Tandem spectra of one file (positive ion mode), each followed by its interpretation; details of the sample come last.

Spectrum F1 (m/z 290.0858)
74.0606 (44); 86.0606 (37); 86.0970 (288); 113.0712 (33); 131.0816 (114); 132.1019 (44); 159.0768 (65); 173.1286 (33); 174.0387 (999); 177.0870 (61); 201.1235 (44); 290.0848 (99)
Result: Likely formula C10H13N5O4 ([M+Na]+, ion C10H13N5NaO4+). Retention time: 270 s.
Annotated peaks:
  74.0606 C3H8NO+
  131.0816 C5H11N2O2+
  159.0768 C6H11N2O3+
  174.0387 C5H5N5NaO+
  290.0848 C10H13N5NaO4+ precursor
Ranked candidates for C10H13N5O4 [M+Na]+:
  2'-Deoxyguanosine, N=c1nc(O)c2ncn(C3CC(O)C(CO)O3)c2[nH]1 (17%)
  Nc1nc(=O)c2ncn(C3OC(CO)CC3O)c2[nH]1 (5%)
  none of these (78%)

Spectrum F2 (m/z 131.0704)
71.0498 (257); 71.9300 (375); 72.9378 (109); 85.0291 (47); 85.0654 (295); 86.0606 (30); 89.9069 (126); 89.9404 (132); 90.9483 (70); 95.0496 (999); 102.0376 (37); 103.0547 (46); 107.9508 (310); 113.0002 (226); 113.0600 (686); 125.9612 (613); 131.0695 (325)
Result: Likely formula C6H10O3 ([M+H]+, ion C6H11O3+). Retention time: 292 s.
Annotated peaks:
  71.0498 C4H7O+
  85.0291 C4H5O2+
  85.0654 C5H9O+
  95.0496 C6H7O+
  113.0600 C6H9O2+
  131.0695 C6H11O3+ precursor

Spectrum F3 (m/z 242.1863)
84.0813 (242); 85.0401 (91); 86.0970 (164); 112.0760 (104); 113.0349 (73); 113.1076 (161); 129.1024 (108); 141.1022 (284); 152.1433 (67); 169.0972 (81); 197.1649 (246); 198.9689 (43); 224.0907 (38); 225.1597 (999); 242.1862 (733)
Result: Likely formula C12H23N3O2 ([M+H]+, ion C12H24N3O2+). Retention time: 287 s.
Annotated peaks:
  84.0813 C5H10N+
  85.0401 C3H5N2O+
  86.0970 C5H12N+
  112.0760 C6H10NO+
  113.0349 C4H5N2O2+
  113.1076 C6H13N2+
  129.1024 C6H13N2O+
  141.1022 C7H13N2O+
  152.1433 C10H18N+
  169.0972 C8H13N2O2+
  197.1649 C11H21N2O+
  225.1597 C12H21N2O2+
  242.1862 C12H24N3O2+ precursor
Ranked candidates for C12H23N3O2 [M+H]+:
  3-(4-aminobutyl)-6-(2-methylpropyl)piperazine-2,5-dione, CC(C)CC1NC(=O)C(CCCCN)NC1=O (40%)
  3-(4-aminobutyl)-6-[(2S)-butan-2-yl]piperazine-2,5-dione, CCC(C)C1NC(=O)C(CCCCN)NC1=O (in silico) (10%)
  none of these (50%)

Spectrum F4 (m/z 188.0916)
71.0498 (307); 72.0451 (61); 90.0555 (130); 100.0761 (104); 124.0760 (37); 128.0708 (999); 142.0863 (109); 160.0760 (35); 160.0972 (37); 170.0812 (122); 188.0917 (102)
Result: Likely formula C8H13NO4 ([M+H]+, ion C8H14NO4+). Retention time: 285 s.
Annotated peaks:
  71.0498 C4H7O+
  72.0451 C3H6NO+
  90.0555 C3H8NO2+
  100.0761 C5H10NO+
  128.0708 C6H10NO2+
  142.0863 C7H12NO2+
  170.0812 C8H12NO3+
  188.0917 C8H14NO4+ precursor

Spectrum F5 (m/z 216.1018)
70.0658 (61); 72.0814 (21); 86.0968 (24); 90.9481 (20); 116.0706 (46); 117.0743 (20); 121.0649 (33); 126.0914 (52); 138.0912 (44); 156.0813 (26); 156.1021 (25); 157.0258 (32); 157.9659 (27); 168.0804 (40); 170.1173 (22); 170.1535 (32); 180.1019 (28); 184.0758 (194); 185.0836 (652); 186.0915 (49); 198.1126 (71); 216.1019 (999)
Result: Composition C13H14NO2+; not identified further. Retention time: 272 s.
Annotated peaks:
  70.0658 C4H8N+
  116.0706 C5H10NO2+
  121.0649 C8H9O+
  168.0804 C12H10N+
  184.0758 C12H10NO+
  185.0836 C12H11NO+•
  186.0915 C12H12NO+
  216.1019 C13H14NO2+ precursor

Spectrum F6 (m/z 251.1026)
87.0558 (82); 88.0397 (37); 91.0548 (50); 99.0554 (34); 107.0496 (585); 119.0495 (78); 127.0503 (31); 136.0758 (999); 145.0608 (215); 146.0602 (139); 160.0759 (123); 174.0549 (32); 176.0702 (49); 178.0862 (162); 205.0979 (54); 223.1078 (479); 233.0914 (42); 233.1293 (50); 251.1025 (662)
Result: Likely formula C12H14N2O4 ([M+H]+, ion C12H15N2O4+). Likely class: Carboxylic acids and derivatives. Retention time: 286 s.
Annotated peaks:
  87.0558 C3H7N2O+
  91.0548 C7H7+
  107.0496 C7H7O+
  119.0495 C8H7O+
  136.0758 C8H10NO+
  145.0608 C5H9N2O3+
  146.0602 C9H8NO+
  160.0759 C10H10NO+
  176.0702 C10H10NO2+
  178.0862 C10H12NO2+
  205.0979 C11H13N2O2+
  223.1078 C11H15N2O3+
  251.1025 C12H15N2O4+ precursor
Ranked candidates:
  Cyclo-(D-seryl-tyrosyl), O=C1NC(Cc2ccc(O)cc2)C(=O)NC1CO as [M+H]+ (46%)
  Ser-Tyr, NC(CO)C(=O)NC(Cc1ccc(O)cc1)C(=O)O as [M+H-H2O]+ (5%)
  none of these (49%)

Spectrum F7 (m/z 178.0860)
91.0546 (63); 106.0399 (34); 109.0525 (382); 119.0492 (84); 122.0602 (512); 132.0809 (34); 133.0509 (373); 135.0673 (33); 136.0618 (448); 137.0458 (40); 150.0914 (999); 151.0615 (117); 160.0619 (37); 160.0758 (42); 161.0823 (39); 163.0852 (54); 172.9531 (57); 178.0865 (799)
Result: Composition C10H12NO2+; not identified further. Retention time: 269 s.
Annotated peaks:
  91.0546 C7H7+
  109.0525 C6H7NO+•
  119.0492 C8H7O+
  122.0602 C7H8NO+
  150.0914 C9H12NO+
  160.0758 C10H10NO+
  178.0865 C10H12NO2+ precursor

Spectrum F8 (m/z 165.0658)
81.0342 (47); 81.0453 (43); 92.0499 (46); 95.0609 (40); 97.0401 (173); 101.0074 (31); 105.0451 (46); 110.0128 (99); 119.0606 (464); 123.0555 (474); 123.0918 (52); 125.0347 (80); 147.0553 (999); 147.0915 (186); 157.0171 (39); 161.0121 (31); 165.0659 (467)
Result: Composition C8H9N2O2+; not identified further. Retention time: 280 s.
Annotated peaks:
  81.0342 C5H5O+
  81.0453 C4H5N2+
  92.0499 C6H6N+
  95.0609 C5H7N2+
  97.0401 C4H5N2O+
  105.0451 C6H5N2+
  119.0606 C7H7N2+
  123.0555 C6H7N2O+
  125.0347 C5H5N2O2+
  147.0553 C8H7N2O+
  165.0659 C8H9N2O2+ precursor

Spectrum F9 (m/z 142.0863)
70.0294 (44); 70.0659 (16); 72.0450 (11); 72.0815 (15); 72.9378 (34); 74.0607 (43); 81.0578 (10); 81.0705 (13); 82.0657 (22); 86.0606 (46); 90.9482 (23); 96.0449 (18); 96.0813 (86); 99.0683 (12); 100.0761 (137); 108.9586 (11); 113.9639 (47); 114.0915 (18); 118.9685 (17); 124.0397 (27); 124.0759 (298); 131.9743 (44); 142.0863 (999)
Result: Composition C7H12NO2+; not identified further. Retention time: 287 s.
Annotated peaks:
  70.0294 C3H4NO+
  70.0659 C4H8N+
  72.0815 C4H10N+
  74.0607 C3H8NO+
  81.0705 C6H9+
  82.0657 C5H8N+
  86.0606 C4H8NO+
  96.0449 C5H6NO+
  96.0813 C6H10N+
  100.0761 C5H10NO+
  114.0915 C6H12NO+
  124.0759 C7H10NO+
  142.0863 C7H12NO2+ precursor
Ranked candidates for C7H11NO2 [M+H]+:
  1-(2-oxopropyl)pyrrolidin-2-one, CC(=O)CN1CCCC1=O (33%)
  none of these (67%)

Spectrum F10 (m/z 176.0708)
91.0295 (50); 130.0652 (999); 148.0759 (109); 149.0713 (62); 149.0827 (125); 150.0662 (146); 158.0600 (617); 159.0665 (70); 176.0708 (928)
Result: Likely formula C10H9NO2 ([M+H]+, ion C10H10NO2+). Retention time: 293 s.
Annotated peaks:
  130.0652 C9H8N+
  148.0759 C9H10NO+
  158.0600 C10H8NO+
  176.0708 C10H10NO2+ precursor

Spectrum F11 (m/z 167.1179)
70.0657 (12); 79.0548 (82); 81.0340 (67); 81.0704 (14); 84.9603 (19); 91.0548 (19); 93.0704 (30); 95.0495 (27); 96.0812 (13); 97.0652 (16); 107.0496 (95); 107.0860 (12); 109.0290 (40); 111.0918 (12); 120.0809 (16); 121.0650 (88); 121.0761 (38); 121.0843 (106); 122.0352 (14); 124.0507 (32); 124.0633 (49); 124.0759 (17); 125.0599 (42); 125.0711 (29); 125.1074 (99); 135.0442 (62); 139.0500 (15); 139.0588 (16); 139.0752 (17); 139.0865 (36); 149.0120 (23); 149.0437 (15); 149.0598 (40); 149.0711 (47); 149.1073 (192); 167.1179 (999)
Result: Likely formula C9H14N2O ([M+H]+, ion C9H15N2O+). Retention time: 281 s.
Annotated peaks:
  70.0657 C4H8N+
  79.0548 C6H7+
  81.0340 C5H5O+
  81.0704 C6H9+
  91.0548 C7H7+
  93.0704 C7H9+
  95.0495 C6H7O+
  96.0812 C6H10N+
  97.0652 C6H9O+
  107.0496 C7H7O+
  107.0860 C8H11+
  111.0918 C6H11N2+
  120.0809 C8H10N+
  121.0650 C8H9O+
  121.0761 C7H9N2+
  124.0633 C6H8N2O+•
  124.0759 C7H10NO+
  125.0711 C6H9N2O+
  125.1074 C7H13N2+
  139.0865 C7H11N2O+
  149.1073 C9H13N2+
  167.1179 C9H15N2O+ precursor
Ranked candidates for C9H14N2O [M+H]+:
  1-[2-(2-methylpropyl)-1H-imidazol-5-yl]ethanone, CC(=O)c1cnc(CC(C)C)[nH]1 (10%)
  CCCCc1ncc(C(C)=O)[nH]1 (in silico) (10%)
  1-[5-(2-methylpropyl)-1H-pyrazol-3-yl]ethanone, CC(=O)c1cc(CC(C)C)[nH]n1 (4%)
  none of these (76%)

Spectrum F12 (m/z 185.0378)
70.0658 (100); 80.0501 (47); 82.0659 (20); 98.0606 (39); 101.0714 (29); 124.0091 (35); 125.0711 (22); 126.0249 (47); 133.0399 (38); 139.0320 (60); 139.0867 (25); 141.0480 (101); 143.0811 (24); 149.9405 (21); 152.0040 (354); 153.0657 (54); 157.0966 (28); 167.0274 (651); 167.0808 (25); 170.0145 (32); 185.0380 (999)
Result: Likely formula C7H8N2O2S ([M+H]+, ion C7H9N2O2S+). Retention time: 290 s.
Annotated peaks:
  70.0658 C4H8N+
  80.0501 C5H6N+
  98.0606 C5H8NO+
  133.0399 C7H5N2O+
  139.0320 C6H7N2S+
  141.0480 C6H9N2S+
  152.0040 C6H4N2OS+•
  153.0657 C7H9N2O2+
  167.0274 C7H7N2OS+
  185.0380 C7H9N2O2S+ precursor
Ranked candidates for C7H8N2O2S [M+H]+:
  3-amino-2-methylsulfanylpyridine-4-carboxylic acid, CSc1nccc(C(=O)O)c1N (10%)
  none of these (90%)

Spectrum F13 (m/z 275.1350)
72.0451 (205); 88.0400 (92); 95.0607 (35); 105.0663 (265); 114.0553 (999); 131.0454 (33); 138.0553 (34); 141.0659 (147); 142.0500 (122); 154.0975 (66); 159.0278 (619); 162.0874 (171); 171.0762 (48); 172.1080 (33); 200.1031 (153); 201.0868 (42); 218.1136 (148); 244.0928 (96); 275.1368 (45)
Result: Likely formula C10H18N4O5 ([M+H]+, ion C10H19N4O5+). Retention time: 266 s.
Annotated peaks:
  72.0451 C3H6NO+
  88.0400 C3H6NO2+
  105.0663 C3H9N2O2+
  114.0553 C5H8NO2+
  141.0659 C6H9N2O2+
  142.0500 C6H8NO3+
  154.0975 C7H12N3O+
  159.0278 C4H5N3O4+•
  162.0874 C5H12N3O3+
  171.0762 C7H11N2O3+
  200.1031 C8H14N3O3+
  201.0868 C8H13N2O4+
  218.1136 C8H16N3O4+
  244.0928 C9H14N3O5+
  275.1368 C10H19N4O5+ precursor

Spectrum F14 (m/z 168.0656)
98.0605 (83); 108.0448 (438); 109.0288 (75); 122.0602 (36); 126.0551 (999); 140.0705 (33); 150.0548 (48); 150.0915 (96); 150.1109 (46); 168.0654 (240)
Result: Composition C8H10NO3+; not identified further. Retention time: 291 s.
Annotated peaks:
  98.0605 C5H8NO+
  108.0448 C6H6NO+
  109.0288 C6H5O2+
  126.0551 C6H8NO2+
  150.0548 C8H8NO2+
  168.0654 C8H10NO3+ precursor

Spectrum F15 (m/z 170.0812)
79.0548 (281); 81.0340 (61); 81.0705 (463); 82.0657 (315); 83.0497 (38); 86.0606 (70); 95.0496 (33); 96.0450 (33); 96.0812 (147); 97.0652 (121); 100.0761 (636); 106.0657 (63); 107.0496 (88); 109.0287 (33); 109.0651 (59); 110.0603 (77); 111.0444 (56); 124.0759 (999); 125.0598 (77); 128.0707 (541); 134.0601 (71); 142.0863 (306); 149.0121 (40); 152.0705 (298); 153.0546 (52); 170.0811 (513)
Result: Composition C8H12NO3+; not identified further. Retention time: 281 s.
Annotated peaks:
  79.0548 C6H7+
  81.0340 C5H5O+
  81.0705 C6H9+
  82.0657 C5H8N+
  86.0606 C4H8NO+
  96.0812 C6H10N+
  97.0652 C6H9O+
  100.0761 C5H10NO+
  106.0657 C7H8N+
  107.0496 C7H7O+
  109.0651 C7H9O+
  110.0603 C6H8NO+
  111.0444 C6H7O2+
  124.0759 C7H10NO+
  125.0598 C7H9O2+
  128.0707 C6H10NO2+
  134.0601 C8H8NO+
  142.0863 C7H12NO2+
  152.0705 C8H10NO2+
  153.0546 C8H9O3+
  170.0811 C8H12NO3+ precursor

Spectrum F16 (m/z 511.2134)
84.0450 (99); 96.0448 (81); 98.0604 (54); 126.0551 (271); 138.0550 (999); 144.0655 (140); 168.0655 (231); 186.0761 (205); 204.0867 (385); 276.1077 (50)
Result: Composition C20H35N2O13+; not identified further. Retention time: 270 s.
Annotated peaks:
  84.0450 C4H6NO+
  96.0448 C5H6NO+
  98.0604 C5H8NO+
  126.0551 C6H8NO2+
  138.0550 C7H8NO2+
  144.0655 C6H10NO3+
  168.0655 C8H10NO3+
  186.0761 C8H12NO4+
  204.0867 C8H14NO5+
  276.1077 C11H18NO7+

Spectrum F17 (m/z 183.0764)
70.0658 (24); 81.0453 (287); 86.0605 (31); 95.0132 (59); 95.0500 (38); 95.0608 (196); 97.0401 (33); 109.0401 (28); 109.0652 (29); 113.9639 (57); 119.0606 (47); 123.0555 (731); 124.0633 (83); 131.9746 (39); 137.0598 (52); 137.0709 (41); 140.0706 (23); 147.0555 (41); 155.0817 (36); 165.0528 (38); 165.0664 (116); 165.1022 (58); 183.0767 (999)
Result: Likely formula C8H10N2O3 ([M+H]+, ion C8H11N2O3+). Retention time: 272 s.
Annotated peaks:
  81.0453 C4H5N2+
  86.0605 C4H8NO+
  95.0132 C5H3O2+
  95.0500 C6H7O+
  95.0608 C5H7N2+
  97.0401 C4H5N2O+
  119.0606 C7H7N2+
  123.0555 C6H7N2O+
  124.0633 C6H8N2O+•
  137.0709 C7H9N2O+
  147.0555 C8H7N2O+
  155.0817 C7H11N2O2+
  165.0664 C8H9N2O2+
  183.0767 C8H11N2O3+ precursor

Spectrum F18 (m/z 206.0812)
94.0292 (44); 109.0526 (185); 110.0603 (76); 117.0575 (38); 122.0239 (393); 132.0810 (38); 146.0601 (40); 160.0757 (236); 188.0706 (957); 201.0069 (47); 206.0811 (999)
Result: Likely formula C11H11NO3 ([M+H]+, ion C11H12NO3+). Retention time: 280 s.
Annotated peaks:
  94.0292 C5H4NO+
  109.0526 C6H7NO+•
  110.0603 C6H8NO+
  122.0239 C6H4NO2+
  146.0601 C9H8NO+
  160.0757 C10H10NO+
  188.0706 C11H10NO2+
  206.0811 C11H12NO3+ precursor
Ranked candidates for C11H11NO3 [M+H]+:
  C#CCCC(=O)Nc1c(O)cccc1O (in silico) (14%)
  3-[(4-hydroxyanilino)methylidene]oxolan-2-one, O=C1OCCC1=CNc1ccc(O)cc1 (5%)
  none of these (81%)

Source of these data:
Organism or sample type: Streptomyces sp. 11-1-2
MS platform: Q Exactive
Preparation in this study: Agar plate cultures extracted with ethyl acetate, dried, redissolved in methanol; Vanquish UHPLC, C18 column, water/acetonitrile with formic acid gradient, Q Exactive Orbitrap, mixed polarity mode.
Medium: modified maltose-yeast extract-malt extract agar
Material: agar culture ethyl acetate extract
Genotype: wild type
Strain: 11-1-2
Time: 14 days
Dataset: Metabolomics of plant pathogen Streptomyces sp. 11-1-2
